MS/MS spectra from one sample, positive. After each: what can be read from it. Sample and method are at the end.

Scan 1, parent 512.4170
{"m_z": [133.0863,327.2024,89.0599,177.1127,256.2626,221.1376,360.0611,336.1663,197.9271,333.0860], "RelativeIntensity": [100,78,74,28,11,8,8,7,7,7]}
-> Ion C26H58NO8+, likely [M+NH4]+ of C26H54O8; structure open. Likely class: Organooxygen compounds.
Fragment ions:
89.0599: C4H9O2+
133.0863: C6H13O3+
177.1127: C8H17O4+
327.2024: C14H31O8+
Ranked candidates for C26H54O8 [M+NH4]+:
Dodecylheptaglycol, CCCCCCCCCCCCOCCOCCOCCOCCOCCOCCOCCO, p=30%
CCCCCCCCCCC(C)OCCOCCOCCOCCOCCOCCOCCO (in silico), p=5%
other, p=65%

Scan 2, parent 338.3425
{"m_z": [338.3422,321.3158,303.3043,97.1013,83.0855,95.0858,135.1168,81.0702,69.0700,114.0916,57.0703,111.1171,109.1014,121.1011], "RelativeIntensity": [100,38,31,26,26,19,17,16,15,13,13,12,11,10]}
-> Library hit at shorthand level: FA 22:1 amide | C22H43NO | [M+H]+. Class: fatty acid amide.
Fragment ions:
57.0703: C4H9+
69.0700: C5H9+
81.0702: C6H9+
83.0855: C6H11+
95.0858: C7H11+
97.1013: C7H13+
109.1014: C8H13+
111.1171: C8H15+
114.0916: C6H12NO+
121.1011: C9H13+
135.1168: C10H15+
303.3043: C22H39+ (H2O + NH3 lost)
321.3158: C22H41O+ (NH3 lost)
338.3422: precursor

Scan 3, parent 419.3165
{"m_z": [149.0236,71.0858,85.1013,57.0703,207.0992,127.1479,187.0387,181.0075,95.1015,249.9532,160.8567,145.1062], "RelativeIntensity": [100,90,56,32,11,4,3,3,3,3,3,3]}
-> Precursor ion composition C26H43O4+; no structure assigned.
Fragment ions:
57.0703: C4H9+
71.0858: C5H11+
85.1013: C6H13+
149.0236: C8H5O3+

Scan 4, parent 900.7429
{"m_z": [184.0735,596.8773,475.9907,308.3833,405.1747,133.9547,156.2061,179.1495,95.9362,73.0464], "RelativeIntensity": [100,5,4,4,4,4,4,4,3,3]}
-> Level 3: PC 44:1 | C52H102NO8P | [M+H]+. Only the total of carbons and double bonds is known.
Fragment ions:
184.0735: C5H15NO4P+

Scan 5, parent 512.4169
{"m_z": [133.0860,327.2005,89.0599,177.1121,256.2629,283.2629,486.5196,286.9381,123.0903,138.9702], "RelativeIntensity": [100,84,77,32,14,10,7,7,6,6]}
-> Ion C26H58NO8+, likely [M+NH4]+ of C26H54O8; structure open. Likely class: Organooxygen compounds.
Fragment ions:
89.0599: C4H9O2+
133.0860: C6H13O3+
177.1121: C8H17O4+
256.2629: C16H34NO+
Ranked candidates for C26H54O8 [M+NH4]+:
Dodecylheptaglycol, CCCCCCCCCCCCOCCOCCOCCOCCOCCOCCOCCO, p=30%
CCCCCCCCCCC(C)OCCOCCOCCOCCOCCOCCOCCO (in silico), p=5%
other, p=65%

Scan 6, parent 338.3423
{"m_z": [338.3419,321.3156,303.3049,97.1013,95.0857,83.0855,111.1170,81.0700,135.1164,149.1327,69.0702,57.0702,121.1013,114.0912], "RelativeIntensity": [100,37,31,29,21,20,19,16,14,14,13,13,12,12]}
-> [M+H]+ of FA 22:1 amide, C22H43NO; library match, given at the level the spectrum supports. Compound class: fatty acid amide.
Fragment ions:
57.0702: C4H9+
69.0702: C5H9+
81.0700: C6H9+
83.0855: C6H11+
95.0857: C7H11+
97.1013: C7H13+
111.1170: C8H15+
114.0912: C6H12NO+
121.1013: C9H13+
135.1164: C10H15+
149.1327: C11H17+
303.3049: C22H39+ (H2O + NH3 lost)
321.3156: C22H41O+ (NH3 lost)
338.3419: precursor

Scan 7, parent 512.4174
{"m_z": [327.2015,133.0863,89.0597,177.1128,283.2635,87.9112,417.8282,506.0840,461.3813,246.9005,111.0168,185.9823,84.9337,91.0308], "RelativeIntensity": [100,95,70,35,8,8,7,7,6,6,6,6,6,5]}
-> Ion C26H58NO8+, likely [M+NH4]+ of C26H54O8; structure open. Likely class: Organooxygen compounds.
Fragment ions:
89.0597: C4H9O2+
133.0863: C6H13O3+
177.1128: C8H17O4+
327.2015: C14H31O8+
Ranked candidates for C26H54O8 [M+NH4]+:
Dodecylheptaglycol, CCCCCCCCCCCCOCCOCCOCCOCCOCCOCCOCCO, p=30%
CCCCCCCCCCC(C)OCCOCCOCCOCCOCCOCCOCCO (in silico), p=5%
other, p=65%

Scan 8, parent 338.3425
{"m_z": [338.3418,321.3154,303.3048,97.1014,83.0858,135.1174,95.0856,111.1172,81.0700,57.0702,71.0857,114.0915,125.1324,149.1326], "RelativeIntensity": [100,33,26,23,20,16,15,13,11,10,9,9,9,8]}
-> Lipid FA 22:1 amide (C22H43NO, [M+H]+), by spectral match. The chain is known only by its carbons and double bonds. Class: fatty acid amide.
Fragment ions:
57.0702: C4H9+
71.0857: C5H11+
81.0700: C6H9+
83.0858: C6H11+
95.0856: C7H11+
97.1014: C7H13+
111.1172: C8H15+
114.0915: C6H12NO+
125.1324: C9H17+
135.1174: C10H15+
149.1326: C11H17+
303.3048: C22H39+ (H2O + NH3 lost)
321.3154: C22H41O+ (NH3 lost)
338.3418: precursor

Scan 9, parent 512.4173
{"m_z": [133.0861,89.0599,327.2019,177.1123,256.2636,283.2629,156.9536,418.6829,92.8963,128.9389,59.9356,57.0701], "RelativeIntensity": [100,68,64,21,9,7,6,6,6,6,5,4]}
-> Ion C26H58NO8+, likely [M+NH4]+ of C26H54O8; structure open. Likely class: Organooxygen compounds.
Fragment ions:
57.0701: C4H9+
89.0599: C4H9O2+
133.0861: C6H13O3+
177.1123: C8H17O4+
256.2636: C16H34NO+
327.2019: C14H31O8+
Ranked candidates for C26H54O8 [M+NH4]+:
Dodecylheptaglycol, CCCCCCCCCCCCOCCOCCOCCOCCOCCOCCOCCO, p=30%
CCCCCCCCCCC(C)OCCOCCOCCOCCOCCOCCOCCO (in silico), p=5%
other, p=65%

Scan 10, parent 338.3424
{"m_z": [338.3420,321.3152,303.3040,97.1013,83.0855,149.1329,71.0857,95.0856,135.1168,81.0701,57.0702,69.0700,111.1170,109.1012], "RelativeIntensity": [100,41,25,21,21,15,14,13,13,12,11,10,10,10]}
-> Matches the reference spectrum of FA 22:1 amide: C22H43NO, ion [M+H]+. Compound class: fatty acid amide.
Fragment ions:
57.0702: C4H9+
69.0700: C5H9+
71.0857: C5H11+
81.0701: C6H9+
83.0855: C6H11+
95.0856: C7H11+
97.1013: C7H13+
109.1012: C8H13+
111.1170: C8H15+
135.1168: C10H15+
149.1329: C11H17+
303.3040: C22H39+ (H2O + NH3 lost)
321.3152: C22H41O+ (NH3 lost)
338.3420: precursor

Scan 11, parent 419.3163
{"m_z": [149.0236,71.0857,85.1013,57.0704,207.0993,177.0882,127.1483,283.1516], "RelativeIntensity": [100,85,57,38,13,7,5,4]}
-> C26H43O4+ fits the precursor and fragments; [M+H]+ of C26H42O4. Structure not assigned.
Fragment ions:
57.0704: C4H9+
71.0857: C5H11+
85.1013: C6H13+
127.1483: C9H19+
149.0236: C8H5O3+

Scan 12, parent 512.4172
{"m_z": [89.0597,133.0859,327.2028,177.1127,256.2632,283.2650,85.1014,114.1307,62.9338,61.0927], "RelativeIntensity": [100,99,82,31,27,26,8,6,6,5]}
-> Ion formula C26H58NO8+; adduct and structure open. Likely class: Organooxygen compounds.
Fragment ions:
85.1014: C6H13+
89.0597: C4H9O2+
133.0859: C6H13O3+
177.1127: C8H17O4+
256.2632: C16H34NO+
327.2028: C14H31O8+

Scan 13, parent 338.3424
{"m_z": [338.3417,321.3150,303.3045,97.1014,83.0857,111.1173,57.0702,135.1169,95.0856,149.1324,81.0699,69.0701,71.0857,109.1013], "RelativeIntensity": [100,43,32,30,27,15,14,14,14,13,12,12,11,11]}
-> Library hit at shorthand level: FA 22:1 amide | C22H43NO | [M+H]+. Class: fatty acid amide.
Fragment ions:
57.0702: C4H9+
69.0701: C5H9+
71.0857: C5H11+
81.0699: C6H9+
83.0857: C6H11+
95.0856: C7H11+
97.1014: C7H13+
109.1013: C8H13+
111.1173: C8H15+
135.1169: C10H15+
149.1324: C11H17+
303.3045: C22H39+ (H2O + NH3 lost)
321.3150: C22H41O+ (NH3 lost)
338.3417: precursor

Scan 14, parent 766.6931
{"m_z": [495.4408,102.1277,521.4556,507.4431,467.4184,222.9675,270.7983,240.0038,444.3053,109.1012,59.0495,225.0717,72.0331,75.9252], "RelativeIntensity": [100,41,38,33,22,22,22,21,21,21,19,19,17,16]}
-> Ion formula C47H92NO6+; adduct and structure open. Likely class: Glycerolipids.
Fragment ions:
59.0495: C3H7O+
109.1012: C8H13+
495.4408: C31H59O4+
507.4431: C32H59O4+
521.4556: C33H61O4+

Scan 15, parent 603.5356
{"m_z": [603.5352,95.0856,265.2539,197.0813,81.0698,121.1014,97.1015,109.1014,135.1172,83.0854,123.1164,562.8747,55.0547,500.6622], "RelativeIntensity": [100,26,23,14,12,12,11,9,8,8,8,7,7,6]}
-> Ion formula C39H71O4+; adduct and structure open.
Fragment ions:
55.0547: C4H7+
81.0698: C6H9+
83.0854: C6H11+
95.0856: C7H11+
97.1015: C7H13+
109.1014: C8H13+
121.1014: C9H13+
123.1164: C9H15+
135.1172: C10H15+
197.0813: C10H13O4+
265.2539: C18H33O+
603.5352: precursor

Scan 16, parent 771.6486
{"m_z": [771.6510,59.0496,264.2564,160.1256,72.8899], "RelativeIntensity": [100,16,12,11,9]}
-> Tentative composition C47H88NaO6+.
Fragment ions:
59.0496: C3H7O+
160.1256: C12H16+•
771.6510: precursor

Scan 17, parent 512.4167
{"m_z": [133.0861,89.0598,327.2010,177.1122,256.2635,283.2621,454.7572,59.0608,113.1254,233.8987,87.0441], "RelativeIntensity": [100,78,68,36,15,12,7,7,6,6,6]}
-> Ion C26H58NO8+, likely [M+NH4]+ of C26H54O8; structure open. Likely class: Organooxygen compounds.
Fragment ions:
87.0441: C4H7O2+
89.0598: C4H9O2+
133.0861: C6H13O3+
177.1122: C8H17O4+
256.2635: C16H34NO+
327.2010: C14H31O8+
Ranked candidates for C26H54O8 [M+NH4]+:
Dodecylheptaglycol, CCCCCCCCCCCCOCCOCCOCCOCCOCCOCCOCCO, p=30%
CCCCCCCCCCC(C)OCCOCCOCCOCCOCCOCCOCCO (in silico), p=5%
other, p=65%

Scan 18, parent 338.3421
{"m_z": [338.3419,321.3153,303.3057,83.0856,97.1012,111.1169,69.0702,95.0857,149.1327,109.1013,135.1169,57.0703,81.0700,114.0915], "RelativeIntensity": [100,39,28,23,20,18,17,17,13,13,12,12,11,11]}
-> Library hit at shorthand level: FA 22:1 amide | C22H43NO | [M+H]+. Compound class: fatty acid amide.
Fragment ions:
57.0703: C4H9+
69.0702: C5H9+
81.0700: C6H9+
83.0856: C6H11+
95.0857: C7H11+
97.1012: C7H13+
109.1013: C8H13+
111.1169: C8H15+
114.0915: C6H12NO+
135.1169: C10H15+
149.1327: C11H17+
303.3057: C22H39+ (H2O + NH3 lost)
321.3153: C22H41O+ (NH3 lost)
338.3419: precursor

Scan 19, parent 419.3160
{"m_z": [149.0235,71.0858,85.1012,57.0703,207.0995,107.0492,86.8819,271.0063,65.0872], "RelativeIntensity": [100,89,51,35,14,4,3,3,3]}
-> Precursor ion composition C26H43O4+; no structure assigned.
Fragment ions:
57.0703: C4H9+
71.0858: C5H11+
85.1012: C6H13+
149.0235: C8H5O3+

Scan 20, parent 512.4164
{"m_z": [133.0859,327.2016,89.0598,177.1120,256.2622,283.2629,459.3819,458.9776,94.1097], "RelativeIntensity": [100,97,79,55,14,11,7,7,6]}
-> Ion C26H58NO8+, likely [M+NH4]+ of C26H54O8; structure open. Likely class: Organooxygen compounds.
Fragment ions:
89.0598: C4H9O2+
133.0859: C6H13O3+
177.1120: C8H17O4+
327.2016: C14H31O8+
Ranked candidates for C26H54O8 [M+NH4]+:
Dodecylheptaglycol, CCCCCCCCCCCCOCCOCCOCCOCCOCCOCCOCCO, p=30%
CCCCCCCCCCC(C)OCCOCCOCCOCCOCCOCCOCCO (in silico), p=5%
other, p=65%

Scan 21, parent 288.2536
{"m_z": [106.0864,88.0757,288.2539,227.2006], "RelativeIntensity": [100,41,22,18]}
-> Lauryl diethanolamide, CCCCCCCCCCCC(=O)N(CCO)CCO or a close isomer (C16H33NO3, [M+H]+). Likely class: Fatty Acyls.
Fragment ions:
88.0757: C4H10NO+
106.0864: C4H12NO2+
227.2006: C14H27O2+ (C2H7NO lost)
288.2539: precursor
Ranked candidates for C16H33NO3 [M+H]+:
Lauryl diethanolamide, CCCCCCCCCCCC(=O)N(CCO)CCO, p=16%
other, p=84%

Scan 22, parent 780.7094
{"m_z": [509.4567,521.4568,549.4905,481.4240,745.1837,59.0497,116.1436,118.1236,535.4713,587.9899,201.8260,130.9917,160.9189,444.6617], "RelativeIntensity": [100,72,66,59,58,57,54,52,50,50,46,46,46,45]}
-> Ion formula C48H94NO6+; adduct and structure open. Likely class: Glycerolipids.
Fragment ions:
59.0497: C3H7O+
481.4240: C30H57O4+
509.4567: C32H61O4+
521.4568: C33H61O4+
535.4713: C34H63O4+
549.4905: C35H65O4+

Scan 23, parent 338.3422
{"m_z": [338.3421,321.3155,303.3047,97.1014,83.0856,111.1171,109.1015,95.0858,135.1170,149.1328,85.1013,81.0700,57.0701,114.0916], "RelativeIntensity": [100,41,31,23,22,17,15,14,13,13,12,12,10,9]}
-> [M+H]+ of FA 22:1 amide, C22H43NO; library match, given at the level the spectrum supports. Belongs to fatty acid amide.
Fragment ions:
57.0701: C4H9+
81.0700: C6H9+
83.0856: C6H11+
85.1013: C6H13+
95.0858: C7H11+
97.1014: C7H13+
109.1015: C8H13+
111.1171: C8H15+
114.0916: C6H12NO+
135.1170: C10H15+
149.1328: C11H17+
303.3047: C22H39+ (H2O + NH3 lost)
321.3155: C22H41O+ (NH3 lost)
338.3421: precursor

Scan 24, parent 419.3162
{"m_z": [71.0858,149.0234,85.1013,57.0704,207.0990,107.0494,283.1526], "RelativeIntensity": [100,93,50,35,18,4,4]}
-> Ion C26H43O4+; neutral C26H42O4, RDBE 6; structure open.
Fragment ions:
57.0704: C4H9+
71.0858: C5H11+
85.1013: C6H13+
107.0494: C7H7O+
149.0234: C8H5O3+

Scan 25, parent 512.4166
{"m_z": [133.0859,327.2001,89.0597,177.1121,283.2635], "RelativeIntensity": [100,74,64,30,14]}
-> Ion C26H58NO8+, likely [M+NH4]+ of C26H54O8; structure open. Likely class: Organooxygen compounds.
Fragment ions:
89.0597: C4H9O2+
133.0859: C6H13O3+
177.1121: C8H17O4+
Ranked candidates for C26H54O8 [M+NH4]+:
Dodecylheptaglycol, CCCCCCCCCCCCOCCOCCOCCOCCOCCOCCOCCO, p=30%
CCCCCCCCCCC(C)OCCOCCOCCOCCOCCOCCOCCO (in silico), p=5%
other, p=65%

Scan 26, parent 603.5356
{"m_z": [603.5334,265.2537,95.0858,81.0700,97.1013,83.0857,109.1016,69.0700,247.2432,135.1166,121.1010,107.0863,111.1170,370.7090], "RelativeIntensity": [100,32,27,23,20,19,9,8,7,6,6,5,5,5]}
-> Ion C39H71O4+, likely [M+H-H2O]+ of C39H72O5; structure open. Likely class: Glycerolipids.
Fragment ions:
69.0700: C5H9+
81.0700: C6H9+
83.0857: C6H11+
95.0858: C7H11+
97.1013: C7H13+
107.0863: C8H11+
109.1016: C8H13+
111.1170: C8H15+
121.1010: C9H13+
135.1166: C10H15+
247.2432: C18H31+
265.2537: C18H33O+
603.5334: precursor

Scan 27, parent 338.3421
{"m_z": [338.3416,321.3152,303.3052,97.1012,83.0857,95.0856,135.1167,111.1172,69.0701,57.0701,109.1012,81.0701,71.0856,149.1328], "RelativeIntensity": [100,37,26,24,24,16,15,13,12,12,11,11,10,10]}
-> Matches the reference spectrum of FA 22:1 amide: C22H43NO, ion [M+H]+. Double-bond position and branching are not determined. Compound class: fatty acid amide.
Fragment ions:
57.0701: C4H9+
69.0701: C5H9+
71.0856: C5H11+
81.0701: C6H9+
83.0857: C6H11+
95.0856: C7H11+
97.1012: C7H13+
109.1012: C8H13+
111.1172: C8H15+
135.1167: C10H15+
149.1328: C11H17+
303.3052: C22H39+ (H2O + NH3 lost)
321.3152: C22H41O+ (NH3 lost)
338.3416: precursor

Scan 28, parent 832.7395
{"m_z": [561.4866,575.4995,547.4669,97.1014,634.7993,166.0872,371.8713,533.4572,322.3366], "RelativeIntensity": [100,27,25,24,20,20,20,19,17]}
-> Ion formula C52H98NO6+; adduct and structure open. Likely class: Glycerolipids.
Fragment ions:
97.1014: C7H13+
166.0872: C9H12NO2+
533.4572: C34H61O4+
561.4866: C36H65O4+

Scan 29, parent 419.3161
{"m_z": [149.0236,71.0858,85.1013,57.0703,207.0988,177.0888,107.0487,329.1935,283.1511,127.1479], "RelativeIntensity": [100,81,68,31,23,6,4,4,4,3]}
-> The ion is best explained as C26H43O4+.
Fragment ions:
57.0703: C4H9+
71.0858: C5H11+
85.1013: C6H13+
107.0487: C7H7O+
149.0236: C8H5O3+

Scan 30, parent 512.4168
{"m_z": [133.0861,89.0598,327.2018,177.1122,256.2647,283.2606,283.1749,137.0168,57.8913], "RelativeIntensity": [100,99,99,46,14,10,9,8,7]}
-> Ion C26H58NO8+, likely [M+NH4]+ of C26H54O8; structure open. Likely class: Organooxygen compounds.
Fragment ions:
89.0598: C4H9O2+
133.0861: C6H13O3+
177.1122: C8H17O4+
256.2647: C16H34NO+
283.1749: C12H27O7+
327.2018: C14H31O8+
Ranked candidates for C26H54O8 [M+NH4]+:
Dodecylheptaglycol, CCCCCCCCCCCCOCCOCCOCCOCCOCCOCCOCCO, p=30%
CCCCCCCCCCC(C)OCCOCCOCCOCCOCCOCCOCCO (in silico), p=5%
other, p=65%

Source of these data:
Species: Homo sapiens
Instrument: Thermo Q Exactive Orbitrap
Study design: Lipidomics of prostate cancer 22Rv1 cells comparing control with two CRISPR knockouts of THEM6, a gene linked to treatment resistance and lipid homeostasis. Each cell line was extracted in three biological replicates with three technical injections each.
This injection: strain: 22Rv1; extract: butanol-methanol 1:1; genotype: THEM6 knockout 2 (CRISPR); material: prostate cancer cells; condition: 22rv1_T6_KO2
Dataset: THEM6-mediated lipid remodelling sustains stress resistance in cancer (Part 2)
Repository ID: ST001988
